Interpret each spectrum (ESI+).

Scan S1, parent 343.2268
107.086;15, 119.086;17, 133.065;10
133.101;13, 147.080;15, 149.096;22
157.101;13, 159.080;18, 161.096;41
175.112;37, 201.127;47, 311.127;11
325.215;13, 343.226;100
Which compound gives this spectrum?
Ion formula C22H31O3+; adduct and structure open. Collision energy 27.5.
Peaks: 107.086 C8H11+; 119.086 C9H11+; 133.065 C9H9O+; 133.101 C10H13+; 147.080 C10H11O+; 149.096 C10H13O+; 157.101 C12H13+; 159.080 C11H11O+; 161.096 C11H13O+; 175.112 C12H15O+; 201.127 C14H17O+; 343.226 C22H31O3+ precursor

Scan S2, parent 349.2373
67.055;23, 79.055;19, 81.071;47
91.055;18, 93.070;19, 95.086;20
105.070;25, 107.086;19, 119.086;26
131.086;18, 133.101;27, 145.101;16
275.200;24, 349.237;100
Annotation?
Ion formula C21H33O4+; adduct and structure open. Collision energy 27.5.
Peaks: 67.055 C5H7+; 79.055 C6H7+; 81.071 C6H9+; 91.055 C7H7+; 93.070 C7H9+; 95.086 C7H11+; 105.070 C8H9+; 107.086 C8H11+; 119.086 C9H11+; 131.086 C10H11+; 133.101 C10H13+; 145.101 C11H13+; 275.200 C18H27O2+ (loss of C3H6O2); 349.237 C21H33O4+ precursor

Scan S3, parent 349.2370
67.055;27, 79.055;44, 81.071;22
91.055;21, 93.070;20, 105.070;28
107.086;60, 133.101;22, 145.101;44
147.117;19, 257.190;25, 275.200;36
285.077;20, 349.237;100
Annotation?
Ion formula C21H33O4+; adduct and structure open. Collision energy 27.5.
Structure candidates for C21H34O5 [M+H-H2O]+, most likely first: CCC=CCC1C(=O)C=CC1CCCCCCCC(=O)OCC(O)CO, p=0.38; something else, p=0.62
Peaks: 67.055 C5H7+; 79.055 C6H7+; 81.071 C6H9+; 91.055 C7H7+; 93.070 C7H9+; 105.070 C8H9+; 107.086 C8H11+; 133.101 C10H13+; 145.101 C11H13+; 147.117 C11H15+; 257.190 C18H25O+ (loss of C3H8O3); 275.200 C18H27O2+ (loss of C3H6O2); 349.237 C21H33O4+ precursor

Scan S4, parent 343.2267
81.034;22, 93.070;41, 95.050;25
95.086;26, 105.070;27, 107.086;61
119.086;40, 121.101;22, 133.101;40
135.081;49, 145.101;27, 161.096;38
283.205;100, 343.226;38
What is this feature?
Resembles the [M+H-H2O]+ spectrum of Cafestol acetate (CC(=O)OCC1(O)CC23CCC4c5ccoc5CCC4(C)C2CCC1C3, m/z 341.2111); the precursor differs by +H2. Ion formula C22H31O3+. The formula is firmer than the structure. Collision energy 27.5.
Peaks: 81.034 C5H5O+; 93.070 C7H9+; 95.050 C6H7O+; 95.086 C7H11+; 105.070 C8H9+; 107.086 C8H11+; 119.086 C9H11+; 121.101 C9H13+; 133.101 C10H13+; 135.081 C9H11O+; 145.101 C11H13+; 161.096 C11H13O+; 283.205 C20H27O+ (loss of C2H4O2); 343.226 C22H31O3+ precursor

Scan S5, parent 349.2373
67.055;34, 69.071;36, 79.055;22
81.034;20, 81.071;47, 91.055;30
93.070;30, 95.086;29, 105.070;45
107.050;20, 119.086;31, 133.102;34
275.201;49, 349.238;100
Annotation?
Ion formula C21H33O4+; adduct and structure open. Collision energy 27.5.
Structure candidates for C21H34O5 [M+H-H2O]+, most likely first: CCC=CCC1C(=O)C=CC1CCCCCCCC(=O)OCC(O)CO, p=0.38; something else, p=0.62
Peaks: 67.055 C5H7+; 69.071 C5H9+; 79.055 C6H7+; 81.034 C5H5O+; 81.071 C6H9+; 91.055 C7H7+; 93.070 C7H9+; 95.086 C7H11+; 105.070 C8H9+; 107.050 C7H7O+; 119.086 C9H11+; 133.102 C10H13+; 275.201 C18H27O2+ (loss of C3H6O2); 349.238 C21H33O4+ precursor

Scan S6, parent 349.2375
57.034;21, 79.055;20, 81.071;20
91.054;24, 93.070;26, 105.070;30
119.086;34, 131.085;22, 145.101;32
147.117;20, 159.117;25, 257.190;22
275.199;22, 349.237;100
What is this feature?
Ion formula C21H33O4+; adduct and structure open. Collision energy 27.5.
Peaks: 57.034 C3H5O+; 79.055 C6H7+; 81.071 C6H9+; 91.054 C7H7+; 93.070 C7H9+; 105.070 C8H9+; 119.086 C9H11+; 131.085 C10H11+; 145.101 C11H13+; 147.117 C11H15+; 159.117 C12H15+; 257.190 C18H25O+ (loss of C3H8O3); 349.237 C21H33O4+ precursor

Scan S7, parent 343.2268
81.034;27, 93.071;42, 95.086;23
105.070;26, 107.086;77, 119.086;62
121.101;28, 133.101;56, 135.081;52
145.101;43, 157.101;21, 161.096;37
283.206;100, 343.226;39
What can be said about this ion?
Level 3: related to the [M+H-H2O]+ ion of Cafestol acetate, CC(=O)OCC1(O)CC23CCC4c5ccoc5CCC4(C)C2CCC1C3, with +H2 (+2.0157 Da). Ion formula C22H31O3+. Treat the relationship as a lead only. Collision energy 27.5.
Peaks: 81.034 C5H5O+; 93.071 C7H9+; 95.086 C7H11+; 105.070 C8H9+; 107.086 C8H11+; 119.086 C9H11+; 121.101 C9H13+; 133.101 C10H13+; 135.081 C9H11O+; 145.101 C11H13+; 157.101 C12H13+; 161.096 C11H13O+; 283.206 C20H27O+ (loss of C2H4O2); 343.226 C22H31O3+ precursor

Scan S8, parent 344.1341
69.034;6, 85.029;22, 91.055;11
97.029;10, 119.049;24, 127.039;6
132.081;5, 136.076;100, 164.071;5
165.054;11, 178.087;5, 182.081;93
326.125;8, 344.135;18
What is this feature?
Ion formula C15H22NO8+; adduct and structure open. Likely class: Carboxylic acids and derivatives. Collision energy 27.5.
Peaks: 69.034 C4H5O+; 85.029 C4H5O2+; 91.055 C7H7+; 97.029 C5H5O2+; 119.049 C8H7O+; 127.039 C6H7O3+; 132.081 C9H10N+; 136.076 C8H10NO+; 164.071 C9H10NO2+; 165.054 C9H9O3+; 178.087 C10H12NO2+; 182.081 C9H12NO3+; 326.125 C15H20NO7+ (loss of H2O); 344.135 C15H22NO8+ precursor

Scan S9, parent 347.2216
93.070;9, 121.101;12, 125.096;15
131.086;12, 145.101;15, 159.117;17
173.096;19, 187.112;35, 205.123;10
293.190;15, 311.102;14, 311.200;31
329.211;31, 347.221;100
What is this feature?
Ion formula C21H31O4+; adduct and structure open. Collision energy 27.5.
Structure candidates for C21H30O4 [M+H]+, most likely first: CC(=O)C1CCC2C3=CC(=O)C4CC(O)C(O)CC4(C)C3CCC12C, p=0.15; CC(=O)C1CCC2C3CC(O)C4=CC(=O)CC(O)C4(C)C3CCC12C, p=0.07; CC(=O)C1CCC2C3C(=O)C=C4CC(O)CCC4(C)C3C(O)CC12C, p=0.05; something else, p=0.73
Peaks: 93.070 C7H9+; 121.101 C9H13+; 125.096 C8H13O+; 131.086 C10H11+; 145.101 C11H13+; 159.117 C12H15+; 173.096 C12H13O+; 187.112 C13H15O+; 205.123 C13H17O2+; 293.190 C21H25O+ (loss of 3 H2O); 311.200 C21H27O2+ (loss of 2 H2O); 329.211 C21H29O3+ (loss of H2O); 347.221 C21H31O4+ precursor

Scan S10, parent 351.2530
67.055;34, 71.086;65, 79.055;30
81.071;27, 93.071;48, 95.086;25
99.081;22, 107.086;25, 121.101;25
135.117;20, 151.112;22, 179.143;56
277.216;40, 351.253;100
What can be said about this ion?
Ion formula C21H35O4+; adduct and structure open. Collision energy 27.5.
Peaks: 67.055 C5H7+; 71.086 C5H11+; 79.055 C6H7+; 81.071 C6H9+; 93.071 C7H9+; 95.086 C7H11+; 99.081 C6H11O+; 107.086 C8H11+; 121.101 C9H13+; 135.117 C10H15+; 151.112 C10H15O+; 179.143 C12H19O+; 277.216 C18H29O2+ (loss of C3H6O2); 351.253 C21H35O4+ precursor

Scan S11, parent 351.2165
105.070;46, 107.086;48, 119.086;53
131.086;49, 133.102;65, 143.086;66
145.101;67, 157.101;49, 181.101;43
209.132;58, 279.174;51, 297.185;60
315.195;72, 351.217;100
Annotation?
Likely formula C20H30O5 ([M+H]+, ion C20H31O5+). Collision energy 27.5.
Peaks: 105.070 C8H9+; 107.086 C8H11+; 119.086 C9H11+; 131.086 C10H11+; 133.102 C10H13+; 143.086 C11H11+; 145.101 C11H13+; 157.101 C12H13+; 181.101 C14H13+; 279.174 C20H23O+ (loss of H8O4); 297.185 C20H25O2+ (loss of 3 H2O); 315.195 C20H27O3+ (loss of 2 H2O); 351.217 C20H31O5+ precursor

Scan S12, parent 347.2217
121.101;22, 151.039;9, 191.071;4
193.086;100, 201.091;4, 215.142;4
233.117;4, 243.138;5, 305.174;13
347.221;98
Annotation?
Likely formula C21H30O4 ([M+H]+, ion C21H31O4+). Likely class: Prenol lipids. Collision energy 27.5.
Peaks: 121.101 C9H13+; 151.039 C8H7O3+; 191.071 C11H11O3+; 193.086 C11H13O3+; 243.138 C16H19O2+; 305.174 C18H25O4+ (loss of C3H6); 347.221 C21H31O4+ precursor

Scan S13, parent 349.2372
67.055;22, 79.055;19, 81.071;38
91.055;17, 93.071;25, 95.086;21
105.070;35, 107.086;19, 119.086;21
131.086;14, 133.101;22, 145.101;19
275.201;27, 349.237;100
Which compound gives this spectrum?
Ion formula C21H33O4+; adduct and structure open. Collision energy 27.5.
Structure candidates for C21H34O5 [M+H-H2O]+, most likely first: CCC=CCC1C(=O)C=CC1CCCCCCCC(=O)OCC(O)CO, p=0.38; something else, p=0.62
Peaks: 67.055 C5H7+; 79.055 C6H7+; 81.071 C6H9+; 91.055 C7H7+; 93.071 C7H9+; 95.086 C7H11+; 105.070 C8H9+; 107.086 C8H11+; 119.086 C9H11+; 131.086 C10H11+; 133.101 C10H13+; 145.101 C11H13+; 275.201 C18H27O2+ (loss of C3H6O2); 349.237 C21H33O4+ precursor

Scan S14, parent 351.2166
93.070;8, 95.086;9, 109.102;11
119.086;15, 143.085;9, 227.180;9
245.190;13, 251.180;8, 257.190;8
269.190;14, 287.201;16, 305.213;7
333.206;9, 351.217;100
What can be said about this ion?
Ion formula C20H31O5+; adduct and structure open. Collision energy 27.5.
Peaks: 93.070 C7H9+; 95.086 C7H11+; 109.102 C8H13+; 119.086 C9H11+; 143.085 C11H11+; 227.180 C17H23+; 245.190 C17H25O+; 251.180 C19H23+; 257.190 C18H25O+ (loss of C2H6O4); 269.190 C19H25O+ (loss of CH6O4); 287.201 C19H27O2+ (loss of CH2O2 + H2O); 333.206 C20H29O4+ (loss of H2O); 351.217 C20H31O5+ precursor

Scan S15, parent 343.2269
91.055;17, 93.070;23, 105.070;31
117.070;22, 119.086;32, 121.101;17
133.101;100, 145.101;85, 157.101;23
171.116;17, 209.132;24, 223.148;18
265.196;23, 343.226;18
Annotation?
Ion formula C22H31O3+; adduct and structure open. Collision energy 27.5.
Peaks: 91.055 C7H7+; 93.070 C7H9+; 105.070 C8H9+; 117.070 C9H9+; 119.086 C9H11+; 121.101 C9H13+; 133.101 C10H13+; 145.101 C11H13+; 157.101 C12H13+; 171.116 C13H15+; 209.132 C16H17+; 223.148 C17H19+; 265.196 C20H25+ (loss of C2H6O3); 343.226 C22H31O3+ precursor

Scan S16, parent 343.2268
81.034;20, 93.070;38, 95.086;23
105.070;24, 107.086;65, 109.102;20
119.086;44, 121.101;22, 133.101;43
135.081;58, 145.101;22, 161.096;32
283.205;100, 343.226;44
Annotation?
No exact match. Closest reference: Cafestol acetate, CC(=O)OCC1(O)CC23CCC4c5ccoc5CCC4(C)C2CCC1C3 ([M+H-H2O]+ 341.2111), shifted by +2.0157 (+H2). Ion formula C22H31O3+. Likely change: two more hydrogens (a reduced form). The formula is firmer than the structure. Collision energy 27.5.
Peaks: 81.034 C5H5O+; 93.070 C7H9+; 95.086 C7H11+; 105.070 C8H9+; 107.086 C8H11+; 109.102 C8H13+; 119.086 C9H11+; 121.101 C9H13+; 133.101 C10H13+; 135.081 C9H11O+; 145.101 C11H13+; 161.096 C11H13O+; 283.205 C20H27O+ (loss of C2H4O2); 343.226 C22H31O3+ precursor

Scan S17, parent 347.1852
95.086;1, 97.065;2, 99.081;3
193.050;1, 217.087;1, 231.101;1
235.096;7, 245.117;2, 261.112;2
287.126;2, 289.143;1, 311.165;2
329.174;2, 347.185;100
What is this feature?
Ion formula C20H27O5+; adduct and structure open. Collision energy 27.5.
Peaks: 95.086 C7H11+; 97.065 C6H9O+; 99.081 C6H11O+; 193.050 C10H9O4+; 217.087 C13H13O3+; 231.101 C14H15O3+; 235.096 C13H15O4+; 245.117 C15H17O3+; 261.112 C15H17O4+ (loss of C5H10O); 311.165 C20H23O3+ (loss of 2 H2O); 347.185 C20H27O5+ precursor

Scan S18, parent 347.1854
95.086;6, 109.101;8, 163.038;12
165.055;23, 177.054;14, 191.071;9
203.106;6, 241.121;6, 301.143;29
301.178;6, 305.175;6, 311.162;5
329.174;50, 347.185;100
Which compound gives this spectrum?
Ion formula C20H27O5+; adduct and structure open. Collision energy 27.5.
Peaks: 95.086 C7H11+; 109.101 C8H13+; 163.038 C9H7O3+; 165.055 C9H9O3+; 177.054 C10H9O3+; 191.071 C11H11O3+; 203.106 C13H15O2+; 305.175 C18H25O4+ (loss of C2H2O); 329.174 C20H25O4+ (loss of H2O); 347.185 C20H27O5+ precursor

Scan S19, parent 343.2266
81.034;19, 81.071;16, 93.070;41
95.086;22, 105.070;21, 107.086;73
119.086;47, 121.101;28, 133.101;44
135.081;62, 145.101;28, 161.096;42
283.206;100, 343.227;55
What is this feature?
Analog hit: Cafestol acetate | CC(=O)OCC1(O)CC23CCC4c5ccoc5CCC4(C)C2CCC1C3 | [M+H-H2O]+ | delta +2.0157 | +H2. Ion formula C22H31O3+. Treat the relationship as a lead only. Collision energy 27.5.
Peaks: 81.034 C5H5O+; 81.071 C6H9+; 93.070 C7H9+; 95.086 C7H11+; 105.070 C8H9+; 107.086 C8H11+; 119.086 C9H11+; 121.101 C9H13+; 133.101 C10H13+; 135.081 C9H11O+; 145.101 C11H13+; 161.096 C11H13O+; 283.206 C20H27O+ (loss of C2H4O2); 343.227 C22H31O3+ precursor

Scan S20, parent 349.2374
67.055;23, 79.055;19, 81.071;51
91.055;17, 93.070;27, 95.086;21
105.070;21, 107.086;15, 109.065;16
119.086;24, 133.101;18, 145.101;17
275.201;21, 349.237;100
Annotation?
Ion formula C21H33O4+; adduct and structure open. Collision energy 27.5.
Peaks: 67.055 C5H7+; 79.055 C6H7+; 81.071 C6H9+; 91.055 C7H7+; 93.070 C7H9+; 95.086 C7H11+; 105.070 C8H9+; 107.086 C8H11+; 109.065 C7H9O+; 119.086 C9H11+; 133.101 C10H13+; 145.101 C11H13+; 275.201 C18H27O2+ (loss of C3H6O2); 349.237 C21H33O4+ precursor

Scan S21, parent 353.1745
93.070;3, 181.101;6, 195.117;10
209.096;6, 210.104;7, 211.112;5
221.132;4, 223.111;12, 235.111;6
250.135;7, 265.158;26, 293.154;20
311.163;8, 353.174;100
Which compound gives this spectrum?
Ion formula C22H25O4+; adduct and structure open. Collision energy 27.5.
Peaks: 93.070 C7H9+; 181.101 C14H13+; 195.117 C15H15+; 209.096 C15H13O+; 210.104 C15H14O+•; 211.112 C15H15O+; 221.132 C17H17+; 223.111 C16H15O+; 235.111 C17H15O+; 250.135 C18H18O+•; 265.158 C19H21O+ (loss of C3H4O3); 293.154 C20H21O2+ (loss of C2H4O2); 353.174 C22H25O4+ precursor

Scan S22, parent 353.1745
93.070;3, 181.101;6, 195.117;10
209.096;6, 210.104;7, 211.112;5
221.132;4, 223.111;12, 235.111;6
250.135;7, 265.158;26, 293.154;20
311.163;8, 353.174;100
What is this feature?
Ion formula C22H25O4+; adduct and structure open. Collision energy 27.5.
Peaks: 93.070 C7H9+; 181.101 C14H13+; 195.117 C15H15+; 209.096 C15H13O+; 210.104 C15H14O+•; 211.112 C15H15O+; 221.132 C17H17+; 223.111 C16H15O+; 235.111 C17H15O+; 250.135 C18H18O+•; 265.158 C19H21O+ (loss of C3H4O3); 293.154 C20H21O2+ (loss of C2H4O2); 353.174 C22H25O4+ precursor

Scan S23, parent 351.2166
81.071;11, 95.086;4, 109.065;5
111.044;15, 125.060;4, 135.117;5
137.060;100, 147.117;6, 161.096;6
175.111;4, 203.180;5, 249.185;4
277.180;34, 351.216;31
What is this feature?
Ion formula C20H31O5+; adduct and structure open. Collision energy 27.5.
Peaks: 81.071 C6H9+; 95.086 C7H11+; 109.065 C7H9O+; 111.044 C6H7O2+; 125.060 C7H9O2+; 135.117 C10H15+; 137.060 C8H9O2+; 147.117 C11H15+; 161.096 C11H13O+; 175.111 C12H15O+; 203.180 C15H23+; 249.185 C16H25O2+; 277.180 C17H25O3+ (loss of C3H6O2); 351.216 C20H31O5+ precursor

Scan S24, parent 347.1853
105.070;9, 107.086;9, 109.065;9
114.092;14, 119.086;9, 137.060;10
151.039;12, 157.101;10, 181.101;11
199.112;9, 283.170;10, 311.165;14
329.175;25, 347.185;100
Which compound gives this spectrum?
Ion formula C20H27O5+; adduct and structure open. Collision energy 27.5.
Peaks: 105.070 C8H9+; 107.086 C8H11+; 109.065 C7H9O+; 119.086 C9H11+; 137.060 C8H9O2+; 151.039 C8H7O3+; 157.101 C12H13+; 181.101 C14H13+; 199.112 C14H15O+; 283.170 C19H23O2+ (loss of CH2O2 + H2O); 311.165 C20H23O3+ (loss of 2 H2O); 329.175 C20H25O4+ (loss of H2O); 347.185 C20H27O5+ precursor

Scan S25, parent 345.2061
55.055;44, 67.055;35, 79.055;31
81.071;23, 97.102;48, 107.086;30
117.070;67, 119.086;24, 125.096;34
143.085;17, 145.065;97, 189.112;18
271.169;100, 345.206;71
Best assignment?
Ion formula C21H29O4+; adduct and structure open. Collision energy 27.5.
Peaks: 55.055 C4H7+; 67.055 C5H7+; 79.055 C6H7+; 81.071 C6H9+; 97.102 C7H13+; 107.086 C8H11+; 117.070 C9H9+; 119.086 C9H11+; 125.096 C8H13O+; 143.085 C11H11+; 145.065 C10H9O+; 189.112 C9H17O4+; 271.169 C18H23O2+ (loss of C3H6O2); 345.206 C21H29O4+ precursor

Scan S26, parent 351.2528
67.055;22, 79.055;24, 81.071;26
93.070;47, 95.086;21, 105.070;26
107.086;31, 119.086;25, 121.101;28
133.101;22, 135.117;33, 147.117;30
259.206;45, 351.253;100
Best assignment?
Ion formula C21H35O4+; adduct and structure open. Collision energy 27.5.
Peaks: 67.055 C5H7+; 79.055 C6H7+; 81.071 C6H9+; 93.070 C7H9+; 95.086 C7H11+; 105.070 C8H9+; 107.086 C8H11+; 119.086 C9H11+; 121.101 C9H13+; 133.101 C10H13+; 135.117 C10H15+; 147.117 C11H15+; 259.206 C18H27O+ (loss of C3H8O3); 351.253 C21H35O4+ precursor

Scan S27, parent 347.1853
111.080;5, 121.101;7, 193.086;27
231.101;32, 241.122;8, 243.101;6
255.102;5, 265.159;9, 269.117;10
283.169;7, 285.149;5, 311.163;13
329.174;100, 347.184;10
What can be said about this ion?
Ion formula C20H27O5+; adduct and structure open. Collision energy 27.5.
Peaks: 111.080 C7H11O+; 121.101 C9H13+; 193.086 C11H13O3+; 231.101 C14H15O3+; 241.122 C16H17O2+; 243.101 C15H15O3+; 265.159 C19H21O+ (loss of CH6O4); 269.117 C17H17O3+ (loss of C3H10O2); 283.169 C19H23O2+ (loss of CH2O2 + H2O); 285.149 C18H21O3+ (loss of C2H6O2); 329.174 C20H25O4+ (loss of H2O); 347.184 C20H27O5+ precursor

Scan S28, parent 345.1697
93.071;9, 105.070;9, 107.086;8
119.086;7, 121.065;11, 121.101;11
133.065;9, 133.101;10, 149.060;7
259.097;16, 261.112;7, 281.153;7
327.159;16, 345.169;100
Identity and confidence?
Ion formula C20H25O5+; adduct and structure open. Collision energy 27.5.
Peaks: 93.071 C7H9+; 105.070 C8H9+; 107.086 C8H11+; 119.086 C9H11+; 121.065 C8H9O+; 121.101 C9H13+; 133.065 C9H9O+; 133.101 C10H13+; 149.060 C9H9O2+; 259.097 C15H15O4+ (loss of C5H10O); 261.112 C15H17O4+ (loss of C5H8O); 281.153 C19H21O2+ (loss of CH2O2 + H2O); 327.159 C20H23O4+ (loss of H2O); 345.169 C20H25O5+ precursor

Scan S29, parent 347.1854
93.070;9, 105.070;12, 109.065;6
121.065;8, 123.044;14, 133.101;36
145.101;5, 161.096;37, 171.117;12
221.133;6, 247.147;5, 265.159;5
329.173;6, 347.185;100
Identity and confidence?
Ion formula C20H27O5+; adduct and structure open. Collision energy 27.5.
Peaks: 93.070 C7H9+; 105.070 C8H9+; 109.065 C7H9O+; 121.065 C8H9O+; 123.044 C7H7O2+; 133.101 C10H13+; 145.101 C11H13+; 161.096 C11H13O+; 171.117 C13H15+; 221.133 C17H17+; 265.159 C19H21O+ (loss of CH6O4); 347.185 C20H27O5+ precursor

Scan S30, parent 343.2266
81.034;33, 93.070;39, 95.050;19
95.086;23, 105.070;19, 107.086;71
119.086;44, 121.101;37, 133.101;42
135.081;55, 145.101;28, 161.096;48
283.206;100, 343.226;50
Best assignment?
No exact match. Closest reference: Cafestol acetate, CC(=O)OCC1(O)CC23CCC4c5ccoc5CCC4(C)C2CCC1C3 ([M+H-H2O]+ 341.2111), shifted by +2.0157 (+H2). That gives C22H31O3+. The formula is firmer than the structure. Collision energy 27.5.
Peaks: 81.034 C5H5O+; 93.070 C7H9+; 95.050 C6H7O+; 95.086 C7H11+; 105.070 C8H9+; 107.086 C8H11+; 119.086 C9H11+; 121.101 C9H13+; 133.101 C10H13+; 135.081 C9H11O+; 145.101 C11H13+; 161.096 C11H13O+; 283.206 C20H27O+ (loss of C2H4O2); 343.226 C22H31O3+ precursor

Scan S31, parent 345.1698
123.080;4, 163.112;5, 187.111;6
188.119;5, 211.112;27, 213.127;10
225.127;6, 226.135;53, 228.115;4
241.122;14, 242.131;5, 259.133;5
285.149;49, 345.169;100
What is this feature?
Ion formula C20H25O5+; adduct and structure open. Collision energy 27.5.
Peaks: 123.080 C8H11O+; 163.112 C11H15O+; 187.111 C13H15O+; 211.112 C15H15O+; 213.127 C15H17O+; 225.127 C16H17O+; 226.135 C16H18O+•; 241.122 C16H17O2+; 242.131 C16H18O2+•; 259.133 C16H19O3+ (loss of C4H6O2); 285.149 C18H21O3+ (loss of C2H4O2); 345.169 C20H25O5+ precursor

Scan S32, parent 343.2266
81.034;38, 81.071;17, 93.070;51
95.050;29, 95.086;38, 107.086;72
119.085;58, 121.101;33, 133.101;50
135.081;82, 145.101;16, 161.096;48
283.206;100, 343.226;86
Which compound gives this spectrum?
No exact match. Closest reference: Cafestol acetate, CC(=O)OCC1(O)CC23CCC4c5ccoc5CCC4(C)C2CCC1C3 ([M+H-H2O]+ 341.2111), shifted by +2.0157 (+H2). Ion formula C22H31O3+. Treat the relationship as a lead only. Collision energy 27.5.
Peaks: 81.034 C5H5O+; 81.071 C6H9+; 93.070 C7H9+; 95.050 C6H7O+; 95.086 C7H11+; 107.086 C8H11+; 119.085 C9H11+; 121.101 C9H13+; 133.101 C10H13+; 135.081 C9H11O+; 145.101 C11H13+; 161.096 C11H13O+; 283.206 C20H27O+ (loss of C2H4O2); 343.226 C22H31O3+ precursor

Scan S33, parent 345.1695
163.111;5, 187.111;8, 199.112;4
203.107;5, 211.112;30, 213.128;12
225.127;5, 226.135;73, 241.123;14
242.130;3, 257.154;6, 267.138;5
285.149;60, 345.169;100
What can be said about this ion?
Ion formula C20H25O5+; adduct and structure open. Collision energy 27.5.
Peaks: 163.111 C11H15O+; 187.111 C13H15O+; 199.112 C14H15O+; 203.107 C13H15O2+; 211.112 C15H15O+; 213.128 C15H17O+; 225.127 C16H17O+; 226.135 C16H18O+•; 241.123 C16H17O2+; 257.154 C17H21O2+ (loss of C3H4O3); 267.138 C18H19O2+ (loss of C2H6O3); 285.149 C18H21O3+ (loss of C2H4O2); 345.169 C20H25O5+ precursor

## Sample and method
Source given for the study: Taxus wallichiana var. chinensis
Instrument: Q Exactive
Dataset: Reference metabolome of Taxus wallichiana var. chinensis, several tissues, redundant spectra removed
